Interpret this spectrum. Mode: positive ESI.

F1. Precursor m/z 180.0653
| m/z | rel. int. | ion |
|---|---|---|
| 89.018 | 5 |  |
| 97.991 | 12 |  |
| 98.024 | 9 | C4H4NO2+ (C5H6O lost) |
| 98.984 | 6 |  |
| 105.033 | 100 | C7H5O+ (C2H5NO2 lost) |
| 106.037 | 8 |  |
| 110.029 | 5 |  |
| 113.964 | 12 |  |
| 116.002 | 5 |  |
| 116.972 | 6 |  |
| 119.034 | 9 |  |
| 128.951 | 4 |  |
| 131.974 | 4 |  |
| 139.018 | 5 |  |
| 139.989 | 5 |  |
| 140.068 | 7 |  |
| 149.996 | 3 |  |
| 154.990 | 4 |  |
What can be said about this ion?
Composition C9H10NO3+; not identified further. Likely class: Benzene and substituted derivatives. Retention 237 s.

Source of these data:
Instrument: Q Exactive
Method: C18 RP-UHPLC, Q Exactive, positive mode
Run type: blank
Keywords: Urine, Plasma, metabolomics
Repository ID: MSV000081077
